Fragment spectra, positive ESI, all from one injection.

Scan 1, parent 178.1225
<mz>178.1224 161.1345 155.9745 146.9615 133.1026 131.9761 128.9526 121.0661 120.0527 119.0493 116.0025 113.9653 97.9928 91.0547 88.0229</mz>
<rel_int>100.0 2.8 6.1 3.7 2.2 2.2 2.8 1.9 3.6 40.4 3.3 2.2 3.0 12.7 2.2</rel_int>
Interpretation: Composition C11H16NO+; not identified further. Confidence 0.99. It comes off at 4.2 min.
Fragment ions: 91.0547 = C7H7+ loss of C4H9NO | 119.0493 = C8H7O+ loss of C3H9N | 121.0661 = C8H9O+ loss of C3H7N | 178.1224 = C11H16NO+ (precursor)

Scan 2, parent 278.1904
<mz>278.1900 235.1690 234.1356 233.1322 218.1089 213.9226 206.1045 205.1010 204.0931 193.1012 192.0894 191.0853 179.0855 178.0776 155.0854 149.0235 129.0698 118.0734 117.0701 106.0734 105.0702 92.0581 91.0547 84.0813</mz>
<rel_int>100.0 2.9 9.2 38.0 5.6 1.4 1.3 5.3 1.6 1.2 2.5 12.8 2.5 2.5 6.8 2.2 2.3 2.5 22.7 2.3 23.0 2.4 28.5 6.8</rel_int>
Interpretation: Composition C20H24N+; not identified further. Confidence 1.00. It comes off at 4.5 min.
Fragment ions: 84.0813 = C5H10N+ | 91.0547 = C7H7+ | 105.0702 = C8H9+ | 117.0701 = C9H9+ | 129.0698 = C10H9+ | 155.0854 = C12H11+ | 179.0855 = C14H11+ loss of C6H13N | 191.0853 = C15H11+ loss of C5H13N | 205.1010 = C16H13+ loss of C4H11N | 218.1089 = C17H14+• | 233.1322 = C18H17+ loss of C2H7N | 278.1900 = C20H24N+ (precursor)

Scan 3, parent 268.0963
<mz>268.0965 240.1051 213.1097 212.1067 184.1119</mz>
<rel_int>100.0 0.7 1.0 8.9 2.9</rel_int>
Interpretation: Composition C16H14NO3+; not identified further. Possibly formed in the source. Confidence 0.99. It comes off at 4.8 min.
Fragment ions: 184.1119 = C13H14N+ loss of C3O3 | 212.1067 = C14H14NO+ loss of C2O2 | 268.0965 = C16H14NO3+ (precursor)

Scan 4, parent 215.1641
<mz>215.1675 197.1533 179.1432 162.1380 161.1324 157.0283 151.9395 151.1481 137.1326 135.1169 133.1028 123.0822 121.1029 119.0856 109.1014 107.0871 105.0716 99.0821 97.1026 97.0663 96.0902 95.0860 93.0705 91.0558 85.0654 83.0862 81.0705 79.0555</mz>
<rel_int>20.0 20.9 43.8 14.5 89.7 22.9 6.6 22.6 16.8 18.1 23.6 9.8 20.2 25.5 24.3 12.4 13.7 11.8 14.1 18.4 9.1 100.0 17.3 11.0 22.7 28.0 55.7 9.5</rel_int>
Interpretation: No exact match. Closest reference: 3-Hydroxydecanoic acid, CCCCCCCC(O)CC(=O)O ([M+H]+ 189.1485), shifted by +26.0157 (+C2H2). Formula C12H22O3, [M+H]+. Suggests C2H2 more (two carbons and a double bond). The formula is firmer than the structure. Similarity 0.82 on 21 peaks. It comes off at 4.1 min.
Fragment ions: 81.0705 = C6H9+ | 83.0862 = C6H11+ | 85.0654 = C5H9O+ | 93.0705 = C7H9+ | 95.0860 = C7H11+ | 109.1014 = C8H13+ | 119.0856 = C9H11+ loss of C3H12O3 | 135.1169 = C10H15+ loss of C2H8O3 | 137.1326 = C10H17+ loss of C2H6O3 | 161.1324 = C12H17+ loss of 3 H2O | 179.1432 = C12H19O+ loss of 2 H2O

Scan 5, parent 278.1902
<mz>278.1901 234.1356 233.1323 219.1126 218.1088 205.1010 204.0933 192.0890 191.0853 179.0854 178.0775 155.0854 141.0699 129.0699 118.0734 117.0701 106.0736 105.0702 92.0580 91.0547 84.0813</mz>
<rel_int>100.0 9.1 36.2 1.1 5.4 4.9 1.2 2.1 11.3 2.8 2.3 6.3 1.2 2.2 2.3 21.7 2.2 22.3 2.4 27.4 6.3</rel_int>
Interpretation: Putatively Amitriptyline (C20H23N, [M+H]+): CN(C)CCC=C1c2ccccc2CCc2ccccc21. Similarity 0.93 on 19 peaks. It comes off at 4.0 min.
Fragment ions: 84.0813 = C5H10N+ | 91.0547 = C7H7+ benzyl/tropylium | 105.0702 = C8H9+ | 117.0701 = C9H9+ | 129.0699 = C10H9+ | 141.0699 = C11H9+ | 155.0854 = C12H11+ | 179.0854 = C14H11+ loss of C6H13N | 191.0853 = C15H11+ loss of C5H13N | 205.1010 = C16H13+ loss of C4H11N | 218.1088 = C17H14+• | 233.1323 = C18H17+ loss of C2H7N | 278.1901 = C20H24N+ (precursor)

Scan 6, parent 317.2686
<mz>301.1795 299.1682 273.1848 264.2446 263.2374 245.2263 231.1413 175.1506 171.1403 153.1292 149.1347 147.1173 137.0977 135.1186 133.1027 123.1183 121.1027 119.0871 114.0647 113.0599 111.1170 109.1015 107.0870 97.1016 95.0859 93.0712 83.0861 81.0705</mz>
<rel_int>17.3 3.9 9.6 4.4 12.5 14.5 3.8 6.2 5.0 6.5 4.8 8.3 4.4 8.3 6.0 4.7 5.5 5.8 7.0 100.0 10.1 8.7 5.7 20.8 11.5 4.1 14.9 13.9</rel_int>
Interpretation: Ion C18H37O4+, likely [M+H]+ of C18H36O4; structure open. Confidence 0.96. It comes off at 4.7 min.
Fragment ions: 81.0705 = C6H9+ | 83.0861 = C6H11+ | 95.0859 = C7H11+ | 97.1016 = C7H13+ | 109.1015 = C8H13+ | 111.1170 = C8H15+ | 113.0599 = C6H9O2+ | 147.1173 = C11H15+ | 245.2263 = C18H29+ loss of H8O4 | 263.2374 = C18H31O+ loss of 3 H2O

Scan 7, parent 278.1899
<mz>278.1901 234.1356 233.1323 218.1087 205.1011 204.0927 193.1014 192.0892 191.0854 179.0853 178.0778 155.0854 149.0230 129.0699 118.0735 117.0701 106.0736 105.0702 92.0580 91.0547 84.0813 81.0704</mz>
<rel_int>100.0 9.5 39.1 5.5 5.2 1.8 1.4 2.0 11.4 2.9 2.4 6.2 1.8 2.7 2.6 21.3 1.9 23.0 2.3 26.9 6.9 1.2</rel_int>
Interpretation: Composition C20H24N+; not identified further. Likely class: Dibenzocycloheptenes. Confidence 1.00. It comes off at 4.4 min.
Fragment ions: 84.0813 = C5H10N+ | 91.0547 = C7H7+ | 105.0702 = C8H9+ | 117.0701 = C9H9+ | 129.0699 = C10H9+ | 155.0854 = C12H11+ | 179.0853 = C14H11+ loss of C6H13N | 191.0854 = C15H11+ loss of C5H13N | 205.1011 = C16H13+ loss of C4H11N | 218.1087 = C17H14+• | 233.1323 = C18H17+ loss of C2H7N | 278.1901 = C20H24N+ (precursor)

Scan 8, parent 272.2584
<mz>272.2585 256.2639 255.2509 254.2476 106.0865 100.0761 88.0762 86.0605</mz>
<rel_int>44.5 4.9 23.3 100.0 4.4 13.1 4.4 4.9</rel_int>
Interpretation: Ion C16H34NO2+, likely [M+H]+ of C16H33NO2; structure open. Confidence 0.80. It comes off at 4.6 min.
Fragment ions: 86.0605 = C4H8NO+ | 88.0762 = C4H10NO+ | 100.0761 = C5H10NO+ | 106.0865 = C4H12NO2+ | 254.2476 = C16H32NO+ loss of H2O | 272.2585 = C16H34NO2+ (precursor)
Structure candidates for C16H33NO2 [M+H]+, most likely first: CCCCCCCCCCCCN1CCOC(O)C1 (in silico): 0.11 | something else: 0.89

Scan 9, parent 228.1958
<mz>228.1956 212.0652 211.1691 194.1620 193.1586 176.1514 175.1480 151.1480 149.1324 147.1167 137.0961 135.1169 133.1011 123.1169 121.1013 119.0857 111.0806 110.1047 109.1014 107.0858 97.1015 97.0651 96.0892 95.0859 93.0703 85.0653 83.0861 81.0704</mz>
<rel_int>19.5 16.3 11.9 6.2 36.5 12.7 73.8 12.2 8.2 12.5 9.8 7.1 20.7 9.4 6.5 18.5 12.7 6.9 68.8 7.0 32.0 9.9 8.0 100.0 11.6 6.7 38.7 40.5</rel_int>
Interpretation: Composition C13H26NO2+; not identified further. Confidence 1.00. It comes off at 4.1 min.
Fragment ions: 81.0704 = C6H9+ | 83.0861 = C6H11+ | 85.0653 = C5H9O+ | 93.0703 = C7H9+ | 95.0859 = C7H11+ | 97.0651 = C6H9O+ | 97.1015 = C7H13+ | 107.0858 = C8H11+ | 109.1014 = C8H13+ | 111.0806 = C7H11O+ | 119.0857 = C9H11+ | 121.1013 = C9H13+ | 123.1169 = C9H15+ | 133.1011 = C10H13+ loss of C3H13NO2 | 135.1169 = C10H15+ loss of C3H11NO2 | 147.1167 = C11H15+ loss of C2H11NO2 | 149.1324 = C11H17+ loss of C2H9NO2 | 151.1480 = C11H19+ loss of C2H7NO2 | 175.1480 = C13H19+ loss of 2 H2O + NH3 | 193.1586 = C13H21O+ loss of H2O + NH3 | 211.1691 = C13H23O2+ loss of NH3 | 228.1956 = C13H26NO2+ (precursor)

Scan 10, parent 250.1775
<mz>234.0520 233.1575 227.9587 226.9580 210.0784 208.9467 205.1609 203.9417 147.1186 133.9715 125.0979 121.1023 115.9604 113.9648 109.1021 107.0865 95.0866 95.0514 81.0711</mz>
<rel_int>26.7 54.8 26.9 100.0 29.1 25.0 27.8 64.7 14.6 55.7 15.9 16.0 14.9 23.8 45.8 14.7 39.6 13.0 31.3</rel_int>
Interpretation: No confident match or formula. It comes off at 4.3 min.

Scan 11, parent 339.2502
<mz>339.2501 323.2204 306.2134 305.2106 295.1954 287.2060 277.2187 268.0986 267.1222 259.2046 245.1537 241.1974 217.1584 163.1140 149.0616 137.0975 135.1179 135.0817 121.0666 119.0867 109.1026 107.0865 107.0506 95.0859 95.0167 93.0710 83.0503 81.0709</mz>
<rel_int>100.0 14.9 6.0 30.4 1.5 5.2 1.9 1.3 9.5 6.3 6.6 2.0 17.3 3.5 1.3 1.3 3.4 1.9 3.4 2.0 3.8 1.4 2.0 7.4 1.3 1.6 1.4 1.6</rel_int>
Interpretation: Ion C18H36NaO4+, likely [M+Na]+ of C18H36O4; structure open. Another ion of the same compound would help confirm this. Confidence 0.91. It comes off at 4.7 min.
Fragment ions: 81.0709 = C6H9+ | 83.0503 = C5H7O+ | 93.0710 = C7H9+ | 95.0859 = C7H11+ | 107.0865 = C8H11+ | 119.0867 = C9H11+ | 135.0817 = C9H11O+ | 135.1179 = C10H15+ | 323.2204 = C17H32NaO4+ loss of CH4 | 339.2501 = C18H36NaO4+ (precursor)

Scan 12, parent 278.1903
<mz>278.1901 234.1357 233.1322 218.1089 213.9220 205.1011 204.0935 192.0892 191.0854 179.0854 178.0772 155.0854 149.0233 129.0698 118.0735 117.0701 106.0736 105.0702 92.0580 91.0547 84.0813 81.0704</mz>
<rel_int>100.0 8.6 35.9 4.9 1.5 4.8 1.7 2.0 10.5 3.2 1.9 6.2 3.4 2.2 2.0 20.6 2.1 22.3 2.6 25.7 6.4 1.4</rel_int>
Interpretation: Composition C20H24N+; not identified further. Confidence 1.00. It comes off at 4.6 min.
Fragment ions: 84.0813 = C5H10N+ | 91.0547 = C7H7+ | 105.0702 = C8H9+ | 117.0701 = C9H9+ | 129.0698 = C10H9+ | 155.0854 = C12H11+ | 179.0854 = C14H11+ loss of C6H13N | 191.0854 = C15H11+ loss of C5H13N | 205.1011 = C16H13+ loss of C4H11N | 218.1089 = C17H14+• | 233.1322 = C18H17+ loss of C2H7N | 278.1901 = C20H24N+ (precursor)

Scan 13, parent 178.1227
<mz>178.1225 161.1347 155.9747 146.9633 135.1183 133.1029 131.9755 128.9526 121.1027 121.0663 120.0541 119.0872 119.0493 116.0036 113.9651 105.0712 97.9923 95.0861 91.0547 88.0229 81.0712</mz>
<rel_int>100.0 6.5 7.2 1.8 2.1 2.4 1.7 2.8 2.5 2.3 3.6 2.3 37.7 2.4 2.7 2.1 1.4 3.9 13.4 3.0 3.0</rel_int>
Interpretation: Composition C11H16NO+; not identified further. Confidence 0.98. It comes off at 4.1 min.
Fragment ions: 91.0547 = C7H7+ loss of C4H9NO | 95.0861 = C7H11+ loss of C4H5NO | 119.0493 = C8H7O+ loss of C3H9N | 178.1225 = C11H16NO+ (precursor)

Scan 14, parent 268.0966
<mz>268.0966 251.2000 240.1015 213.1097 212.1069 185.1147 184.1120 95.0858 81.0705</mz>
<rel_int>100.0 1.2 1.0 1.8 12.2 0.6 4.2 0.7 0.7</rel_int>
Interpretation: Composition C16H14NO3+; not identified further. Confidence 0.99. It comes off at 4.3 min.
Fragment ions: 81.0705 = C6H9+ | 184.1120 = C13H14N+ loss of C3O3 | 212.1069 = C14H14NO+ loss of C2O2 | 240.1015 = C15H14NO2+ loss of CO | 268.0966 = C16H14NO3+ (precursor)
Structure candidates for C16H15NO4 [M+H-H2O]+, most likely first: Coumarin 343, O=C(O)c1cc2cc3c4c(c2oc1=O)CCCN4CCC3: 0.30 | something else: 0.70

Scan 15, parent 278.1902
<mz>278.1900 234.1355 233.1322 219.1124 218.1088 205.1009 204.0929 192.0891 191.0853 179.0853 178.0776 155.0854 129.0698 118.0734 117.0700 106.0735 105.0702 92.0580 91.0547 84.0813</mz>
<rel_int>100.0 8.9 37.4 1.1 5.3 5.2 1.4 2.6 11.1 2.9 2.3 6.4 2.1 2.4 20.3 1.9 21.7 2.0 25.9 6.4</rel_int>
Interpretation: Composition C20H24N+; not identified further. Likely class: Dibenzocycloheptenes. Confidence 1.00. It comes off at 4.1 min.
Fragment ions: 84.0813 = C5H10N+ | 91.0547 = C7H7+ | 105.0702 = C8H9+ | 117.0700 = C9H9+ | 129.0698 = C10H9+ | 155.0854 = C12H11+ | 179.0853 = C14H11+ loss of C6H13N | 191.0853 = C15H11+ loss of C5H13N | 205.1009 = C16H13+ loss of C4H11N | 218.1088 = C17H14+• | 233.1322 = C18H17+ loss of C2H7N | 278.1900 = C20H24N+ (precursor)

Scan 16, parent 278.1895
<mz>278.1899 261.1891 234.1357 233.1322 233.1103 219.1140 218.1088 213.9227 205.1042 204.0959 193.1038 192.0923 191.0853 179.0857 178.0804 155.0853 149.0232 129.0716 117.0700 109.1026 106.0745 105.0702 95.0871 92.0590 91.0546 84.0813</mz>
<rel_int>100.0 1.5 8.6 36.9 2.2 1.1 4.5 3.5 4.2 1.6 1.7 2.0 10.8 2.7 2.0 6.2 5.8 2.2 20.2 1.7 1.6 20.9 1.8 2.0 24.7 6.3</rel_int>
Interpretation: Composition C20H24N+; not identified further. Confidence 1.00. It comes off at 4.7 min.
Fragment ions: 84.0813 = C5H10N+ | 91.0546 = C7H7+ | 105.0702 = C8H9+ | 117.0700 = C9H9+ | 155.0853 = C12H11+ | 179.0857 = C14H11+ loss of C6H13N | 191.0853 = C15H11+ loss of C5H13N | 218.1088 = C17H14+• | 233.1322 = C18H17+ loss of C2H7N | 278.1899 = C20H24N+ (precursor)

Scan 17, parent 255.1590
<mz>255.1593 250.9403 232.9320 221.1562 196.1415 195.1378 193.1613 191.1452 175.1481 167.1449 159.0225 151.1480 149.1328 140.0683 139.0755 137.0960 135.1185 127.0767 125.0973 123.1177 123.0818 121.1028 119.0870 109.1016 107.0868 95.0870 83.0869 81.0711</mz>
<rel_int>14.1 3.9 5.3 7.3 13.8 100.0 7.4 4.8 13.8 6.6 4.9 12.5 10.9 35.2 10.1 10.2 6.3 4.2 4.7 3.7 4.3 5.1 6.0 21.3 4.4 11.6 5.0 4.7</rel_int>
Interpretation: Composition C14H23O4+; not identified further. Another ion of the same compound would help confirm this. Confidence 0.97. It comes off at 4.3 min.
Fragment ions: 107.0868 = C8H11+ | 109.1016 = C8H13+ | 125.0973 = C8H13O+ | 137.0960 = C9H13O+ | 139.0755 = C8H11O2+ | 149.1328 = C11H17+ | 151.1480 = C11H19+ | 175.1481 = C13H19+ loss of CH4O4 | 195.1378 = C12H19O2+ loss of C2H4O2 | 255.1593 = C14H23O4+ (precursor)

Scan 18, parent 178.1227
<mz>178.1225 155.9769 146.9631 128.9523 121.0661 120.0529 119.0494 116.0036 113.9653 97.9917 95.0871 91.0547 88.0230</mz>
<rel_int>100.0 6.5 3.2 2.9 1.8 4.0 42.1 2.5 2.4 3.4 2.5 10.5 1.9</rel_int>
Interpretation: Composition C11H16NO+; not identified further. Confidence 0.99. It comes off at 4.3 min.
Fragment ions: 91.0547 = C7H7+ loss of C4H9NO | 119.0494 = C8H7O+ loss of C3H9N | 121.0661 = C8H9O+ loss of C3H7N | 178.1225 = C11H16NO+ (precursor)

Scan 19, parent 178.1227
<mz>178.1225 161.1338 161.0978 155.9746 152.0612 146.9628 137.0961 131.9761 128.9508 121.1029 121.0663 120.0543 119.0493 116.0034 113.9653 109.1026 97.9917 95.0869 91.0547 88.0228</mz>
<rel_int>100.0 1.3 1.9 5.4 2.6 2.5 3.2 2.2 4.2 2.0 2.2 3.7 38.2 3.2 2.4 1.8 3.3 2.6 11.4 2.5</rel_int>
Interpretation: Composition C11H16NO+; not identified further. Confidence 0.99. It comes off at 4.6 min.
Fragment ions: 91.0547 = C7H7+ loss of C4H9NO | 119.0493 = C8H7O+ loss of C3H9N | 137.0961 = C9H13O+ loss of C2H3N | 178.1225 = C11H16NO+ (precursor)

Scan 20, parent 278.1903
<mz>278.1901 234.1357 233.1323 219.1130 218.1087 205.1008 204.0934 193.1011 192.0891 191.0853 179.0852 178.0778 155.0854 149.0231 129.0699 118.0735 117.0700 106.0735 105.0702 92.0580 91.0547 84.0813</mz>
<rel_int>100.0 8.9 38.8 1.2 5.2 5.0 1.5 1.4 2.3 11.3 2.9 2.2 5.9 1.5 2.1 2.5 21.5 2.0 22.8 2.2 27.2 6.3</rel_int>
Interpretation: Composition C20H24N+; not identified further. Confidence 1.00. It comes off at 4.3 min.
Fragment ions: 84.0813 = C5H10N+ | 91.0547 = C7H7+ | 105.0702 = C8H9+ | 117.0700 = C9H9+ | 129.0699 = C10H9+ | 155.0854 = C12H11+ | 179.0852 = C14H11+ loss of C6H13N | 191.0853 = C15H11+ loss of C5H13N | 205.1008 = C16H13+ loss of C4H11N | 218.1087 = C17H14+• | 233.1323 = C18H17+ loss of C2H7N | 278.1901 = C20H24N+ (precursor)

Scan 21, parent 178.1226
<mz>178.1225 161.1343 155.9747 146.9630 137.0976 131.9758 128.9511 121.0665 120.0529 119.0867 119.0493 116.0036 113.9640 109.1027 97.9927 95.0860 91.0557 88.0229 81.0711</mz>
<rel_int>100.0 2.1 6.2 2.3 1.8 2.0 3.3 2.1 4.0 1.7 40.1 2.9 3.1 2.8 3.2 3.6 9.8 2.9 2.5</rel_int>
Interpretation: Composition C11H16NO+; not identified further. Confidence 0.99. It comes off at 4.7 min.
Fragment ions: 95.0860 = C7H11+ loss of C4H5NO | 119.0493 = C8H7O+ loss of C3H9N | 119.0867 = C9H11+ loss of C2H5NO | 178.1225 = C11H16NO+ (precursor)

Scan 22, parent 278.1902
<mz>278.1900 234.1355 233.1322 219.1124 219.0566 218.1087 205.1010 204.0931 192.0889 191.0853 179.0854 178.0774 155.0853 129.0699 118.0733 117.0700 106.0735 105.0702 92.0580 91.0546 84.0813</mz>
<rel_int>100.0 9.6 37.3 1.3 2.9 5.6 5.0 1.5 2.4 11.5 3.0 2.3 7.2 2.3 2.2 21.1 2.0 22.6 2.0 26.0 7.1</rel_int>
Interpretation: Composition C20H24N+; not identified further. Confidence 1.00. It comes off at 4.2 min.
Fragment ions: 84.0813 = C5H10N+ | 91.0546 = C7H7+ | 105.0702 = C8H9+ | 117.0700 = C9H9+ | 129.0699 = C10H9+ | 155.0853 = C12H11+ | 179.0854 = C14H11+ loss of C6H13N | 191.0853 = C15H11+ loss of C5H13N | 205.1010 = C16H13+ loss of C4H11N | 218.1087 = C17H14+• | 233.1322 = C18H17+ loss of C2H7N | 278.1900 = C20H24N+ (precursor)

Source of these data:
Mass spectrometer: Q Exactive
Preparation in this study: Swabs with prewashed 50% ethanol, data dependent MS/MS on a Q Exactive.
Run type: pooled QC
Data set: MS Group 4 Person 4.1 through 4.4
MassIVE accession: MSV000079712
